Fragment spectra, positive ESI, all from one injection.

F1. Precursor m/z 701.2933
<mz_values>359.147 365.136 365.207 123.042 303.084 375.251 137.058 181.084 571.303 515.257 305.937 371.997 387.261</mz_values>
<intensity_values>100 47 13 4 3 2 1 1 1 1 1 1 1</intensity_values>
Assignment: No annotation. Eluted at 10.5 min.

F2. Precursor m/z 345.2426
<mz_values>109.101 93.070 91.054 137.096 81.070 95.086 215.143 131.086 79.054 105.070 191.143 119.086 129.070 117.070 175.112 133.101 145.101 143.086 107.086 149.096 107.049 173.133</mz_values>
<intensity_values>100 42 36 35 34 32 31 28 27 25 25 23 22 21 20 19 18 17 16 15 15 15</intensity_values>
<ann>"C8H13+" "C7H9+" "C7H7+" "" "C6H9+" "C7H11+" "C15H19O+" "C10H11+" "C6H7+" "C8H9+" "" "C9H11+" "C10H9+" "C9H9+" "C12H15O+" "C10H13+" "C11H13+" "C11H11+" "C8H11+" "C10H13O+" "" "C13H17+"</ann>
Assignment: Level 3: related to the [M+H]+ ion of 9-hydroxy-1,4a-dimethyl-7-propan-2-yl-2,3,4,9,10,10a-hexahydrophenanthrene-1-carboxylic acid, CC(C)c1ccc2c(c1)C(O)CC1C(C)(C(=O)O)CCCC21C, with +C2H4 (+28.0313 Da). 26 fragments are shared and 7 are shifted. That gives C22H32O3 ([M+H]+). The link is tentative. Eluted at 10.6 min.

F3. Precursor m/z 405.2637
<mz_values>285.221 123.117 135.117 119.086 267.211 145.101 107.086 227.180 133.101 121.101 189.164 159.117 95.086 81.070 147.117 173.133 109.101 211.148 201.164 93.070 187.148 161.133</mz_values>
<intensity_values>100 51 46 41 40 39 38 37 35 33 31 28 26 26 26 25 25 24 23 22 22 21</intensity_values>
<ann>"C20H29O+" "C9H15+" "C10H15+" "C9H11+" "C20H27+" "C11H13+" "C8H11+" "" "C10H13+" "C9H13+" "" "C12H15+" "C7H11+" "C6H9+" "C11H15+" "C13H17+" "C8H13+" "C16H19+" "C15H21+" "C7H9+" "C14H19+" "C12H17+"</ann>
Assignment: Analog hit: 5-[5-(acetyloxymethyl)-1,2,4a-trimethyl-7-oxo-3,4,8,8a-tetrahydro-2H-naphthalen-1-yl]-3-methylpentanoic acid | CC(=O)OCC1=CC(=O)CC2C1(C)CCC(C)C2(C)CCC(C)CC(=O)O | [M+H]+ | delta +26.0157 | +C2H2. (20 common, 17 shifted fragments) So [M+H]+ of C24H36O5. The link is tentative. Eluted at 10.5 min.

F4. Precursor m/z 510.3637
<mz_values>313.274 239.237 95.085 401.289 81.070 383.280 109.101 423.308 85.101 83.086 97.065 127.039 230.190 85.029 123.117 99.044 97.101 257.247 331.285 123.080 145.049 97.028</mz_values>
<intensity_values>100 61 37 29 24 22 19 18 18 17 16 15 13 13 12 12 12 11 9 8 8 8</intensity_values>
<ann>"C19H37O3+" "C16H31O+" "C7H11+" "C22H41O6+" "C6H9+" "C22H39O5+" "C8H13+" "" "C6H13+" "C6H11+" "C6H9O+" "C6H7O3+" "C16H24N+" "C4H5O2+" "C9H15+" "C5H7O2+" "C7H13+" "C16H33O2+" "C19H39O4+" "C8H11O+" "C6H9O4+" "C5H5O2+"</ann>
Assignment: Likely formula C25H48O9 ([M+NH4]+, ion C25H52NO9+). (p = 0.96). Eluted at 10.6 min.
Ranked candidates for C25H48O9 [M+NH4]+: CCCCCCCCCCCCCCCC(=O)OCC1OC(OCC(O)CO)C(O)C(O)C1O: 0.19 | none of these: 0.81

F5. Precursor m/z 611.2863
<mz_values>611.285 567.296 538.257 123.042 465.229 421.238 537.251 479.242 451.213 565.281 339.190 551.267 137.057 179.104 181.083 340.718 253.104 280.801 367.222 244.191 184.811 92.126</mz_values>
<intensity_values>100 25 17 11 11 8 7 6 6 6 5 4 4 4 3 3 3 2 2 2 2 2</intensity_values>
<ann>"C35H39N4O6+ precursor" "C34H39N4O4+" "C32H34N4O4+•" "" "C29H29N4O2+" "" "C32H33N4O4+" "C29H35O6+" "" "C34H37N4O4+" "" "C33H35N4O4+" "" "" "" "" "" "" "C19H31N2O5+" "C13H26NO3+" "" ""</ann>
Assignment: Likely formula C35H38N4O6 ([M+H]+, ion C35H39N4O6+). (p = 0.91). Eluted at 10.5 min.
Ranked candidates for C35H38N4O6 [M+H]+: CCC1=C(C)C2=NC1=CC1=NC(=C(CC(=O)OC)C3=NC(=CC4=NC(=C2)C(CC)=C4C)C(C)C3CCC(=O)O)C(C(=O)O)=C1C (in silico): 0.06 | CCC1c2cc3[nH]c4c(c3C)C(=O)C(C(=O)O)c4c3nc(cc4[nH]c(cc(n2)C1C)c(C(C)=O)c4C)C(C)C3CCC(=O)OC: 0.06 | none of these: 0.88

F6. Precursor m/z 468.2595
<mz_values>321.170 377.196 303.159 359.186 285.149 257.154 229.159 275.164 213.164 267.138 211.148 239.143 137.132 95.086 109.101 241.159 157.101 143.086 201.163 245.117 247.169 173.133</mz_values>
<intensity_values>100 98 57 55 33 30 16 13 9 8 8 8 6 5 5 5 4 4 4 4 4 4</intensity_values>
<ann>"C18H25O5+" "C21H29O6+" "C18H23O4+" "C21H27O5+" "" "C17H21O2+" "C16H21O+" "C17H23O3+" "C16H21+" "" "C16H19+" "C17H19O+" "C10H17+" "C7H11+" "C8H13+" "C17H21O+" "C12H13+" "" "" "" "" ""</ann>
Assignment: Likely formula C24H34O8 ([M+NH4]+, ion C24H38NO8+). Likely class: Carboxylic acids and derivatives. (p = 0.99). Eluted at 10.6 min.

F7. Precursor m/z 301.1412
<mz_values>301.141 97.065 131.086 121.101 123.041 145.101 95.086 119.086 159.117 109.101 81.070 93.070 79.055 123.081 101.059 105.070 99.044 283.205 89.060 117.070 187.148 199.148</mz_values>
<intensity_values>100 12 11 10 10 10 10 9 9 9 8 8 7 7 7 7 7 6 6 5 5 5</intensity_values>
<ann>"C16H22NaO4+ precursor" "C6H9O+" "C10H11+" "C9H13+" "C5H8NaO2+" "C11H13+" "C7H11+" "C9H11+" "C12H15+" "C8H13+" "C6H9+" "C7H9+" "C6H7+" "C8H11O+" "C5H9O2+" "C8H9+" "C5H7O2+" "" "" "C9H9+" "C14H19+" "C15H19+"</ann>
Assignment: Likely formula C16H22O4 ([M+Na]+, ion C16H22NaO4+). (p = 0.91). Eluted at 10.6 min.

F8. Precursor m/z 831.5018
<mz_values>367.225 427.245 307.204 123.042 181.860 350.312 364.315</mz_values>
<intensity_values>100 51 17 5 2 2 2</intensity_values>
<ann>"C22H32NaO3+" "C24H36NaO5+" "C20H28NaO+" "C5H8NaO2+" "" "" ""</ann>
Assignment: Ion formula C48H72NaO10+; adduct and structure open. Likely class: Prenol lipids. (p = 0.99). Eluted at 10.6 min.

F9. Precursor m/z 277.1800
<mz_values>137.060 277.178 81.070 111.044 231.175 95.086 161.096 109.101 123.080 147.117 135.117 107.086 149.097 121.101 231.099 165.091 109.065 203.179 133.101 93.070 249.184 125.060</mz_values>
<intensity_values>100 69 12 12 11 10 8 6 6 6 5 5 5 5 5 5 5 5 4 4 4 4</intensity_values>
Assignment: Not annotated. Eluted at 10.6 min.

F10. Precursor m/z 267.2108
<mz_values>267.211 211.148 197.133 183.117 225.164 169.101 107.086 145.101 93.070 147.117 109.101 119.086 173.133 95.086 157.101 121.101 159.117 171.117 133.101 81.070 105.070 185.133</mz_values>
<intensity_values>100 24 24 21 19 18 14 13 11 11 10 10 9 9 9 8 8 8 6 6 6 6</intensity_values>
<ann>"C20H27+ precursor" "C16H19+" "C15H17+" "C14H15+" "C17H21+" "C13H13+" "C8H11+" "C11H13+" "C7H9+" "C11H15+" "C8H13+" "C9H11+" "C13H17+" "C7H11+" "C12H13+" "C9H13+" "C12H15+" "C13H15+" "C10H13+" "C6H9+" "C8H9+" "C14H17+"</ann>
Assignment: Ion formula C20H27+; adduct and structure open. (p = 1.00). Eluted at 10.5 min.

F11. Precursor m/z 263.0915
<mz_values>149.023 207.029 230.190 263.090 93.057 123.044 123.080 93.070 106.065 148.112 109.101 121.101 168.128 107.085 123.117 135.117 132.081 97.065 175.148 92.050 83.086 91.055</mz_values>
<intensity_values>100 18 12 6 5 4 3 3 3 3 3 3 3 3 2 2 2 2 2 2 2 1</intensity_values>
<ann>"C8H5O3+" "C10H7O5+" "" "C14H15O5+ precursor" "" "" "" "" "" "" "" "" "" "" "" "" "" "" "" "" "" ""</ann>
Assignment: Ion formula C14H15O5+; adduct and structure open. (p = 0.99). Eluted at 10.5 min.

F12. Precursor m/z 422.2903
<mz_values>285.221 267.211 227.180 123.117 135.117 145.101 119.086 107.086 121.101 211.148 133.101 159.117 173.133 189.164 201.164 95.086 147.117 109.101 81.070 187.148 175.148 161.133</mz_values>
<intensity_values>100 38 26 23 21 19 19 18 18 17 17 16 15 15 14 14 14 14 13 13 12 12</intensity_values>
<ann>"C20H29O+" "" "C17H23+" "C9H15+" "C10H15+" "C11H13+" "C9H11+" "C8H11+" "C9H13+" "C16H19+" "C10H13+" "C12H15+" "C13H17+" "C14H21+" "C15H21+" "C7H11+" "C11H15+" "C8H13+" "C6H9+" "C14H19+" "C13H19+" "C12H17+"</ann>
Assignment: Ion formula C24H40NO5+; adduct and structure open. (p = 1.00). Eluted at 10.6 min.

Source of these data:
Organism listed for the study: Coral
Mass spectrometer: Q Exactive
Title: Coral Organelles
